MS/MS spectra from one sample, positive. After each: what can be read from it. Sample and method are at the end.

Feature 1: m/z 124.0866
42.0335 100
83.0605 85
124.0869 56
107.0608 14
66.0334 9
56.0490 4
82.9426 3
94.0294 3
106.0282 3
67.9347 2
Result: Composition C6H10N3+; not identified further. Retention time: 574 s.
Peaks: 124.0869 = C6H10N3+ precursor; 107.0608 = C6H7N2+ (loss of NH3); 83.0605 = C4H7N2+ (loss of C2H3N); 66.0334 = C4H4N+ (loss of C2H6N2); 56.0490 = C3H6N+ (loss of C3H4N2); 42.0335 = C2H4N+ (loss of C4H6N2)

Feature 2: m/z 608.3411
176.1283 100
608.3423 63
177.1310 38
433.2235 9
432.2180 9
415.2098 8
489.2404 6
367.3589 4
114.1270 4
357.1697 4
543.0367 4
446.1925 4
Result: Unknown. Retention time: 574 s.

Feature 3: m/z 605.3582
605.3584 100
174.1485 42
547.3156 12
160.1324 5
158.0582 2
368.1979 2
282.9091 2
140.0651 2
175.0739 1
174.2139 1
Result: Unassigned. Retention time: 576 s.

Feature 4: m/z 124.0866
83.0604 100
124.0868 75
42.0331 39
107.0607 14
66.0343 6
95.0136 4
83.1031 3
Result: Composition C6H10N3+; not identified further. Retention time: 576 s.
Peaks: 124.0868 = C6H10N3+ precursor; 107.0607 = C6H7N2+ (loss of NH3); 83.0604 = C4H7N2+ (loss of C2H3N); 66.0343 = C4H4N+ (loss of C2H6N2); 42.0331 = C2H4N+ (loss of C4H6N2)

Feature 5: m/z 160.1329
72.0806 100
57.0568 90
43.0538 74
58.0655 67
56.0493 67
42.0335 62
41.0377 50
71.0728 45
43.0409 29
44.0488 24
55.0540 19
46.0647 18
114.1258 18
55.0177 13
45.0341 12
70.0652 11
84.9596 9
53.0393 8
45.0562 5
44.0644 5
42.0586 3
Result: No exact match. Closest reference: Isoleucine, CCC(C)C(N)C(=O)O ([M+H]+ 132.1019), shifted by +28.0313 (+C2H4). Likely C8H17NO2, observed as [M+H]+. Treat the relationship as a lead only. Retention time: 576 s.
Peaks: 72.0806 = C4H10N+ (loss of C4H8O2); 70.0652 = C4H8N+ (loss of C4H10O2); 58.0655 = C3H8N+; 56.0493 = C3H6N+; 55.0540 = C4H7+; 55.0177 = C3H3O+; 53.0393 = C4H5+; 45.0341 = C2H5O+; 44.0488 = C2H6N+; 43.0538 = C3H7+; 42.0335 = C2H4N+; 41.0377 = C3H5+

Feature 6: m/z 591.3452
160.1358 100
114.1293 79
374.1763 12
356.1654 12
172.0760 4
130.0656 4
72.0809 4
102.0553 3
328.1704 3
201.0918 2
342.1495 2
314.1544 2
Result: Unassigned. Retention time: 577 s.

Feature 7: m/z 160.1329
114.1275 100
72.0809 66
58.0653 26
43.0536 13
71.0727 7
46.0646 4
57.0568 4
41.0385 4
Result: Composition C8H18NO2+; not identified further. Likely class: Carboxylic acids and derivatives. Retention time: 577 s.
Peaks: 114.1275 = C7H16N+ (loss of CH2O2); 72.0809 = C4H10N+ (loss of C4H8O2); 58.0653 = C3H8N+; 46.0646 = C2H8N+; 43.0536 = C3H7+

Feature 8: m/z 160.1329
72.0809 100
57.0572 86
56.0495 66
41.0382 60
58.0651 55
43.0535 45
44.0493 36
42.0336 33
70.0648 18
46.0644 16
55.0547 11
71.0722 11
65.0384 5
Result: Level 3: related to the [M+H]+ ion of Isoleucine, CCC(C)C(N)C(=O)O, with +C2H4 (+28.0313 Da). Formula C8H17NO2, [M+H]+. The formula is firmer than the structure. Co-elutes with scan 6, which gives this ion as a fragment: possibly formed in the source. Retention time: 577 s.
Peaks: 72.0809 = C4H10N+ (loss of C4H8O2); 70.0648 = C4H8N+ (loss of C4H10O2); 58.0651 = C3H8N+; 56.0495 = C3H6N+; 55.0547 = C4H7+; 44.0493 = C2H6N+; 43.0535 = C3H7+; 42.0336 = C2H4N+; 41.0382 = C3H5+

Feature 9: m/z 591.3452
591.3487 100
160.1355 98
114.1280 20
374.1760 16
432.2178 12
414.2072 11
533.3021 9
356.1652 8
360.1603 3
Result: No confident match or formula. Retention time: 578 s.

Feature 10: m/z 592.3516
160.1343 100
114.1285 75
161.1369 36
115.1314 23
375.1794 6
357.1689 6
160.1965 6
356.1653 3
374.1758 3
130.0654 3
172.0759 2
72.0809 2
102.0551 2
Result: No annotation. Retention time: 578 s.

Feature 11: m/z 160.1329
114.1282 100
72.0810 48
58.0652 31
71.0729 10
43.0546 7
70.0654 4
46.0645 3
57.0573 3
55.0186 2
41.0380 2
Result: Composition C8H18NO2+; not identified further. Likely class: Carboxylic acids and derivatives. Retention time: 578 s.
Peaks: 114.1282 = C7H16N+ (loss of CH2O2); 72.0810 = C4H10N+ (loss of C4H8O2); 58.0652 = C3H8N+; 43.0546 = C3H7+

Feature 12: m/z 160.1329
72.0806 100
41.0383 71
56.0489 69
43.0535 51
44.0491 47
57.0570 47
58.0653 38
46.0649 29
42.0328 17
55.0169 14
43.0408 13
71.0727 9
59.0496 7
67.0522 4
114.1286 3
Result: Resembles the [M+H]+ spectrum of Isoleucine (CCC(C)C(N)C(=O)O, m/z 132.1019); the precursor differs by +C2H4. So [M+H]+ of C8H17NO2. Treat the relationship as a lead only. May be an in-source fragment of scan 6. Retention time: 579 s.
Peaks: 72.0806 = C4H10N+ (loss of C4H8O2); 59.0496 = C3H7O+; 58.0653 = C3H8N+; 56.0489 = C3H6N+; 55.0169 = C3H3O+; 44.0491 = C2H6N+; 43.0535 = C3H7+; 42.0328 = C2H4N+; 41.0383 = C3H5+

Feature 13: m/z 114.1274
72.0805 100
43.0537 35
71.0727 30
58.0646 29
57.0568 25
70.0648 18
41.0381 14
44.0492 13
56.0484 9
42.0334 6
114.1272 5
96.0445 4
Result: Composition C7H16N+; not identified further. May be an in-source fragment. Retention time: 579 s.
Peaks: 114.1272 = C7H16N+ precursor; 72.0805 = C4H10N+ (loss of C3H6); 70.0648 = C4H8N+ (loss of C3H8); 58.0646 = C3H8N+ (loss of C4H8); 44.0492 = C2H6N+ (loss of C5H10); 43.0537 = C3H7+ (loss of C4H9N); 42.0334 = C2H4N+ (loss of C5H12); 41.0381 = C3H5+ (loss of C4H11N)

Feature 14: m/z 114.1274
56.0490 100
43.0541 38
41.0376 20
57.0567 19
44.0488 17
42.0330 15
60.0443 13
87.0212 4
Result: Composition C7H16N+; not identified further. May be an in-source fragment. Retention time: 579 s.
Peaks: 56.0490 = C3H6N+ (loss of C4H10); 44.0488 = C2H6N+ (loss of C5H10); 43.0541 = C3H7+ (loss of C4H9N); 42.0330 = C2H4N+ (loss of C5H12); 41.0376 = C3H5+ (loss of C4H11N)

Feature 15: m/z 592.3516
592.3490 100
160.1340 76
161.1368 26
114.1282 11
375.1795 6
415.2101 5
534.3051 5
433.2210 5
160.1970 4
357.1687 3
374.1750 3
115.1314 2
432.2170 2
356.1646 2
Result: Unknown. Retention time: 580 s.

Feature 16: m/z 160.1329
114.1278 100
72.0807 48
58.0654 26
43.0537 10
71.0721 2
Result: Composition C8H18NO2+; not identified further. Likely class: Carboxylic acids and derivatives. Retention time: 581 s.
Peaks: 114.1278 = C7H16N+ (loss of CH2O2); 72.0807 = C4H10N+ (loss of C4H8O2); 58.0654 = C3H8N+; 43.0537 = C3H7+

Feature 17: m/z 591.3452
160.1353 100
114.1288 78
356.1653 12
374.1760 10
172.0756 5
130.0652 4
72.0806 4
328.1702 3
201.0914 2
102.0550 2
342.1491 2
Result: Unknown. Retention time: 581 s.

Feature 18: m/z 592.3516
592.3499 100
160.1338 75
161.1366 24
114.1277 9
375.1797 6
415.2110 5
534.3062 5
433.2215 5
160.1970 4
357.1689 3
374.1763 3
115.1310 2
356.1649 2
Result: Not annotated. Retention time: 582 s.

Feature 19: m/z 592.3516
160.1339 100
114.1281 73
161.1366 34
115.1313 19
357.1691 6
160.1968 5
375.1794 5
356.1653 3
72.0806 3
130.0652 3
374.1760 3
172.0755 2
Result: Not annotated. Retention time: 582 s.

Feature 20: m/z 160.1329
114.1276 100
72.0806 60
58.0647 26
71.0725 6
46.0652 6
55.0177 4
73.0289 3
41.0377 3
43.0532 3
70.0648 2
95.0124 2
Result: Composition C8H18NO2+; not identified further. Likely class: Carboxylic acids and derivatives. Retention time: 582 s.
Peaks: 114.1276 = C7H16N+ (loss of CH2O2); 72.0806 = C4H10N+ (loss of C4H8O2); 58.0647 = C3H8N+; 55.0177 = C3H3O+; 46.0652 = C2H8N+

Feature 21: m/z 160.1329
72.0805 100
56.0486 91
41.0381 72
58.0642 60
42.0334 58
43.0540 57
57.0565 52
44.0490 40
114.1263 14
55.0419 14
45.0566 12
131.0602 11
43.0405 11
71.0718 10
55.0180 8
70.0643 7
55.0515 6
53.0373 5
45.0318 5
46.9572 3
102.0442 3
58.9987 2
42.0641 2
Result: Composition C8H18NO2+; not identified further. Retention time: 582 s.
Peaks: 72.0805 = C4H10N+ (loss of C4H8O2); 70.0643 = C4H8N+ (loss of C4H10O2); 58.0642 = C3H8N+; 56.0486 = C3H6N+; 55.0180 = C3H3O+; 44.0490 = C2H6N+; 43.0540 = C3H7+; 42.0334 = C2H4N+; 41.0381 = C3H5+

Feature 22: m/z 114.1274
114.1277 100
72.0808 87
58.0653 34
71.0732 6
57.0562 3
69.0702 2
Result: Composition C7H16N+; not identified further. Likely class: Organonitrogen compounds. May be an in-source fragment. Retention time: 582 s.
Peaks: 114.1277 = C7H16N+ precursor; 72.0808 = C4H10N+ (loss of C3H6); 58.0653 = C3H8N+ (loss of C4H8)

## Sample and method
Organism: Aspergillus section Flavi
Instrument: Agilent Quadrupole Time-of-Flight LC/MS
Medium: Czapek yeast agar (CYA)
Material: agar culture plugs
Time: 7 days
Extract: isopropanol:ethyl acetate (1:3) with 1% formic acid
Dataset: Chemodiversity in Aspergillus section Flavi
